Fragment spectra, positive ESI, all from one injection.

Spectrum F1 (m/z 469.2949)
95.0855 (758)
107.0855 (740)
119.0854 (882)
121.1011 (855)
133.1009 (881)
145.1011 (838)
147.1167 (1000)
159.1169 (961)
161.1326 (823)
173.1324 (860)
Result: Composition C29H41O5+; not identified further. Observed at 254 s.
Candidates for C29H40O5 [M+H]+, with the chance of each: 0.07 C=C(C)C1CC=C2C(CCC3(C)C4C(=C(CC(=O)O)C(=O)CC4C)CC23C)C1(C)CCC(=O)O; 0.04 breynceanothanolic acid, C=C(C)C1CCC2(C(=O)O)CCC34C(=O)OC5(CCC3C12)C4(C)CCC12OC15C(C)CC2(C)C; 0.89 something else
Fragment ions: 173.1324 C13H17+; 161.1326 C12H17+; 159.1169 C12H15+; 147.1167 C11H15+; 145.1011 C11H13+; 133.1009 C10H13+; 119.0854 C9H11+; 107.0855 C8H11+; 95.0855 C7H11+

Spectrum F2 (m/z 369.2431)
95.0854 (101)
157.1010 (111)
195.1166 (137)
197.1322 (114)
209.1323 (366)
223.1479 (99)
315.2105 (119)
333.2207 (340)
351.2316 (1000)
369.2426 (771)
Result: Composition C24H33O3+; not identified further. Class: Steroids and steroid derivatives. Observed at 246 s.
Fragment ions: 369.2426 C24H33O3+ (precursor); 351.2316 C24H31O2+ (H2O lost); 333.2207 C24H29O+ (2 H2O lost); 315.2105 C24H27+ (3 H2O lost); 223.1479 C17H19+ (C7H14O3 lost); 209.1323 C16H17+ (C8H16O3 lost); 197.1322 C15H17+ (C9H16O3 lost); 195.1166 C15H15+ (C9H18O3 lost); 157.1010 C12H13+; 95.0854 C7H11+

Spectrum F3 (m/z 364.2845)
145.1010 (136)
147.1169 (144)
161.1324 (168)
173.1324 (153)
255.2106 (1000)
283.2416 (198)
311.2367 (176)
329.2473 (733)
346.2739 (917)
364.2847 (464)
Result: Composition C22H38NO3+; not identified further. Class: Steroids and steroid derivatives. Observed at 251 s.
Fragment ions: 364.2847 C22H38NO3+ (precursor); 346.2739 C22H36NO2+ (H2O lost); 329.2473 C22H33O2+ (H2O + NH3 lost); 311.2367 C22H31O+ (2 H2O + NH3 lost); 283.2416 C21H31+ (CH7NO3 lost); 255.2106 C19H27+ (C3H11NO3 lost); 173.1324 C13H17+ (C9H21NO3 lost); 161.1324 C12H17+; 147.1169 C11H15+; 145.1010 C11H13+

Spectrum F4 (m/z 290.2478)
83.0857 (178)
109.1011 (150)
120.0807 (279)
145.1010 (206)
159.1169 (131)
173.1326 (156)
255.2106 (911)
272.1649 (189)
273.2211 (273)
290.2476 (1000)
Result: Composition C19H32NO+; not identified further. Class: Steroids and steroid derivatives. Observed at 244 s.
Fragment ions: 290.2476 C19H32NO+ (precursor); 273.2211 C19H29O+ (NH3 lost); 255.2106 C19H27+ (H2O + NH3 lost); 173.1326 C13H17+ (C6H15NO lost); 159.1169 C12H15+ (C7H17NO lost); 145.1010 C11H13+ (C8H19NO lost); 120.0807 C8H10N+ (C11H22O lost); 109.1011 C8H13+ (C11H19NO lost); 83.0857 C6H11+

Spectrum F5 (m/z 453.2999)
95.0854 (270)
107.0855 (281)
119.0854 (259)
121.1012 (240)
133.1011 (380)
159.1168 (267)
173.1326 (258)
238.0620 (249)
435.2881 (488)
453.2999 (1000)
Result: Composition C29H41O4+; not identified further. Observed at 253 s.
Fragment ions: 453.2999 C29H41O4+ (precursor); 435.2881 C29H39O3+ (H2O lost); 238.0620 C15H10O3+•; 173.1326 C13H17+; 159.1168 C12H15+; 133.1011 C10H13+; 119.0854 C9H11+; 107.0855 C8H11+; 95.0854 C7H11+

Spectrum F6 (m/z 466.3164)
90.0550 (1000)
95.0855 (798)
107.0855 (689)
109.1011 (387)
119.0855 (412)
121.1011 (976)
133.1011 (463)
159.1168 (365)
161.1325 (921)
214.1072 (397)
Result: Composition C26H44NO6+; not identified further. Observed at 241 s.
Candidates for C26H43NO6 [M+H]+, with the chance of each: 0.14 CCC(O)C(C)C1OC1CC(C)C=CC=C(C)C1OC(CC(=O)NC(C)C(=O)O)CCC1C (in silico); 0.86 something else
Fragment ions: 214.1072 C10H16NO4+; 161.1325 C12H17+; 159.1168 C12H15+; 133.1011 C10H13+; 119.0855 C9H11+; 109.1011 C8H13+; 107.0855 C8H11+; 95.0855 C7H11+; 90.0550 C3H8NO2+

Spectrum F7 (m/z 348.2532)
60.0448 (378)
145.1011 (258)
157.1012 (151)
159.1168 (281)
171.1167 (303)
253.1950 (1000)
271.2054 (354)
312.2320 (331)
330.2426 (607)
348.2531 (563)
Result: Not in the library, but it fragments like Amafolone (CC12CCC3C(CCC4CC(N)C(O)CC43C)C1CCC2=O) offset by +42.0106 = +C2H2O. So [M+H]+ of C21H33NO3. Treat the relationship as a lead only. Observed at 252 s.
Fragment ions: 348.2531 C21H34NO3+ (precursor); 330.2426 C21H32NO2+ (H2O lost); 271.2054 C19H27O+ (C2H7NO2 lost); 253.1950 C19H25+ (C2H9NO3 lost); 171.1167 C13H15+ (C8H19NO3 lost); 159.1168 C12H15+ (C9H19NO3 lost); 157.1012 C12H13+ (C9H21NO3 lost); 145.1011 C11H13+

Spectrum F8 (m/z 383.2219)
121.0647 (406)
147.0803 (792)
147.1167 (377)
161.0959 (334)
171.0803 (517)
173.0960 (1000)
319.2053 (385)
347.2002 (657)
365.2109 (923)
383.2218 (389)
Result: Composition C24H31O4+; not identified further. Class: Steroids and steroid derivatives. Observed at 256 s.
Fragment ions: 383.2218 C24H31O4+ (precursor); 365.2109 C24H29O3+ (H2O lost); 347.2002 C24H27O2+ (2 H2O lost); 319.2053 C23H27O+ (CH2O2 + H2O lost); 173.0960 C12H13O+; 171.0803 C12H11O+; 161.0959 C11H13O+; 147.1167 C11H15+; 147.0803 C10H11O+; 121.0647 C8H9O+

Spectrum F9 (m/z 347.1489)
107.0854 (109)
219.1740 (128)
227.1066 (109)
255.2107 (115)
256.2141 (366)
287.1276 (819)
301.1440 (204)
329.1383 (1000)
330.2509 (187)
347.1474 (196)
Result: Ion C19H23O6+, likely [M+H]+ of C19H22O6; structure open. Observed at 250 s.
Fragment ions: 347.1474 C19H23O6+ (precursor); 329.1383 C19H21O5+ (H2O lost); 301.1440 C18H21O4+ (CH2O2 lost); 287.1276 C17H19O4+ (C2H4O2 lost); 227.1066 C15H15O2+ (C4H8O4 lost); 107.0854 C8H11+

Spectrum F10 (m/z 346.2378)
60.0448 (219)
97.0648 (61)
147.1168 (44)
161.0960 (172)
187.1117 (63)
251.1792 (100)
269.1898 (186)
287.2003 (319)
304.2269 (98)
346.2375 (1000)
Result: Ion C21H32NO3+, likely [M+H]+ of C21H31NO3; structure open. Class: Steroids and steroid derivatives. Observed at 248 s.
Candidates for C21H31NO3 [M+H]+, with the chance of each: 0.11 CC(=O)NC1CC(=O)CC2CCC3C4CC(=O)CC4(C)CCC3C21C; 0.05 CC(=O)NC1CCC2(C)C(CCC3C4CCC(=O)C4(C)CC(=O)C32)C1 (in silico); 0.84 something else
Fragment ions: 346.2375 C21H32NO3+ (precursor); 304.2269 C19H30NO2+ (C2H2O lost); 287.2003 C19H27O2+ (C2H5NO lost); 269.1898 C19H25O+ (C2H7NO2 lost); 251.1792 C19H23+ (C2H9NO3 lost); 187.1117 C13H15O+ (C8H17NO2 lost); 161.0960 C11H13O+ (C10H19NO2 lost); 147.1168 C11H15+ (C10H17NO3 lost); 97.0648 C6H9O+; 60.0448 C2H6NO+

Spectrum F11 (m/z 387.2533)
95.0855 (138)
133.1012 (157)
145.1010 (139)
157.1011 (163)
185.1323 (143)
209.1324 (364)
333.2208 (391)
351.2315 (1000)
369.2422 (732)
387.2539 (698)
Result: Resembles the [M+H-H2O]+ spectrum of cholic acid (CC(CCC(=O)O)C1CCC2C3C(O)CC4CC(O)CCC4(C)C3CC(O)C12C, m/z 391.2843); the precursor differs by -H4. Ion formula C24H35O4+. Treat the relationship as a lead only. Observed at 245 s.
Fragment ions: 387.2539 C24H35O4+ (precursor); 369.2422 C24H33O3+ (H2O lost); 351.2315 C24H31O2+ (2 H2O lost); 333.2208 C24H29O+ (3 H2O lost); 209.1324 C16H17+ (C8H18O4 lost); 185.1323 C14H17+; 157.1011 C12H13+; 145.1010 C11H13+; 133.1012 C10H13+; 95.0855 C7H11+

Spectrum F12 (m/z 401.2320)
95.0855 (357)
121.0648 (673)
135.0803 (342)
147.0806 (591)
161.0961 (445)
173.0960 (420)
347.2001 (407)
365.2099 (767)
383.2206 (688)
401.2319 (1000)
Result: Composition C24H33O5+; not identified further. Class: Steroids and steroid derivatives. Observed at 243 s.
Fragment ions: 401.2319 C24H33O5+ (precursor); 383.2206 C24H31O4+ (H2O lost); 365.2099 C24H29O3+ (2 H2O lost); 347.2001 C24H27O2+ (3 H2O lost); 173.0960 C12H13O+; 161.0961 C11H13O+; 147.0806 C10H11O+; 135.0803 C9H11O+; 121.0648 C8H9O+; 95.0855 C7H11+

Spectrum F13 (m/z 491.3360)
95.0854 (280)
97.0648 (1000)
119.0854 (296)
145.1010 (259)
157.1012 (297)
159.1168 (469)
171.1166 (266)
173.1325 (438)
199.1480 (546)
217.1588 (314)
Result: Level 4: C29H47O6+. Observed at 245 s.
Fragment ions: 217.1588 C15H21O+; 199.1480 C15H19+; 173.1325 C13H17+; 171.1166 C13H15+; 159.1168 C12H15+; 157.1012 C12H13+; 145.1010 C11H13+; 119.0854 C9H11+; 97.0648 C6H9O+; 95.0854 C7H11+

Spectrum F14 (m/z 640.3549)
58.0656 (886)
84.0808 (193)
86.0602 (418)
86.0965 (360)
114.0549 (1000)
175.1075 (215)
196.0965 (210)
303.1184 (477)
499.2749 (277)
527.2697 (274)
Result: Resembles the [M+H]+ spectrum of 3-(1-Carboxyethyl)cyclo[D-Lac-L-Pro-L-Ile-N-methyl-L-Val-N-methyl-L-Ala-betaAla-] (CCC(C)C1NC(=O)C2CCCN2C(=O)C(CC(C)C(=O)O)OC(=O)CCNC(=O)C(C)N(C)C(=O)C(C(C)C)N(C)C1=O, m/z 624.3603); the precursor differs by +O. That gives C30H49N5O10 ([M+H]+). Treat the relationship as a lead only. Observed at 245 s.
Fragment ions: 527.2697 C24H39N4O9+ (C6H11NO lost); 499.2749 C23H39N4O8+ (C7H11NO2 lost); 196.0965 C10H14NO3+; 175.1075 C7H15N2O3+; 114.0549 C5H8NO2+; 86.0965 C5H12N+; 86.0602 C4H8NO+; 58.0656 C3H8N+

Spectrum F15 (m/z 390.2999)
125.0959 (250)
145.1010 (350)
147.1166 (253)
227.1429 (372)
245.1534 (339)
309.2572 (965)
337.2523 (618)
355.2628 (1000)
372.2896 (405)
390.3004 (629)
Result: Composition C24H40NO3+; not identified further. Class: Steroids and steroid derivatives. Observed at 254 s.
Fragment ions: 390.3004 C24H40NO3+ (precursor); 372.2896 C24H38NO2+ (H2O lost); 355.2628 C24H35O2+ (H2O + NH3 lost); 337.2523 C24H33O+ (2 H2O + NH3 lost); 309.2572 C23H33+ (CH7NO3 lost); 245.1534 C16H21O2+ (C8H19NO lost); 147.1166 C11H15+; 145.1010 C11H13+; 125.0959 C8H13O+

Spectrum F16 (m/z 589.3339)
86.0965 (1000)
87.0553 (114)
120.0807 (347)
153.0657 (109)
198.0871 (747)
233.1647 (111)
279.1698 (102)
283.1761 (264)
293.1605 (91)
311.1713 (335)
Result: Composition C29H45N6O7+; not identified further. Observed at 239 s.
Fragment ions: 311.1713 C14H23N4O4+; 293.1605 C14H21N4O3+; 283.1761 C13H23N4O3+; 279.1698 C15H23N2O3+; 233.1647 C14H21N2O+; 198.0871 C8H12N3O3+; 153.0657 C7H9N2O2+; 120.0807 C8H10N+; 87.0553 C3H7N2O+; 86.0965 C5H12N+

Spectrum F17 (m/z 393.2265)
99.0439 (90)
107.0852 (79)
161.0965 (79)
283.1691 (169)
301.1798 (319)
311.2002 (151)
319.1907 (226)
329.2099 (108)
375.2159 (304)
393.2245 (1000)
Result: No annotation. Observed at 239 s.

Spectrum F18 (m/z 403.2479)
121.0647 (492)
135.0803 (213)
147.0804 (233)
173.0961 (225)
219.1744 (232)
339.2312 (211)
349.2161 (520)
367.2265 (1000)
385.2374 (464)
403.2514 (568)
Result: Level 3: related to the [M+H-H2O]+ ion of Gitoxigenin, CC12CCC(O)CC1CCC1C2CCC2(C)C(C3=CC(=O)OC3)C(O)CC12O, with +CH2O (+30.0106 Da). Ion formula C24H35O5+. The scaffold is a hypothesis. Observed at 254 s.
Fragment ions: 403.2514 C24H35O5+ (precursor); 385.2374 C24H33O4+ (H2O lost); 367.2265 C24H31O3+ (2 H2O lost); 349.2161 C24H29O2+ (3 H2O lost); 339.2312 C23H31O2+ (CH2O2 + H2O lost); 173.0961 C12H13O+; 147.0804 C10H11O+; 135.0803 C9H11O+; 121.0647 C8H9O+

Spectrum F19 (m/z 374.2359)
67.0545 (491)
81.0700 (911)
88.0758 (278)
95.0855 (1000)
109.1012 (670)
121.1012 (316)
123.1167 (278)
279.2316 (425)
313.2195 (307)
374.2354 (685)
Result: Best formula C19H35NO4S as [M+H]+; not identified further. Observed at 240 s.
Fragment ions: 374.2354 C19H36NO4S+ (precursor); 313.2195 C18H33O2S+ (CH3NO2 lost); 279.2316 C18H31O2+ (CH5NO2S lost); 123.1167 C9H15+; 109.1012 C8H13+; 95.0855 C7H11+; 88.0758 C4H10NO+; 81.0700 C6H9+; 67.0545 C5H7+

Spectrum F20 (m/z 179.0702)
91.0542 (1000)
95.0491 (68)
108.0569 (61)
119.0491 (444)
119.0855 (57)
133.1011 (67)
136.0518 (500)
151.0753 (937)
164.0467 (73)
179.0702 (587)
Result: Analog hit: IsoFerulic acid | COc1ccc(C=CC(=O)O)cc1O | [M+H-H2O]+ | delta +2.0157 | +H2. That gives C10H11O3+. The formula is firmer than the structure. Observed at 242 s.
Fragment ions: 179.0702 C10H11O3+ (precursor); 151.0753 C9H11O2+ (CO lost); 136.0518 C8H8O2+•; 119.0491 C8H7O+ (C2H4O2 lost); 91.0542 C7H7+ (C3H4O3 lost)

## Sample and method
Source given for the study: environmental samples
Mass spectrometer: Q Exactive
Method: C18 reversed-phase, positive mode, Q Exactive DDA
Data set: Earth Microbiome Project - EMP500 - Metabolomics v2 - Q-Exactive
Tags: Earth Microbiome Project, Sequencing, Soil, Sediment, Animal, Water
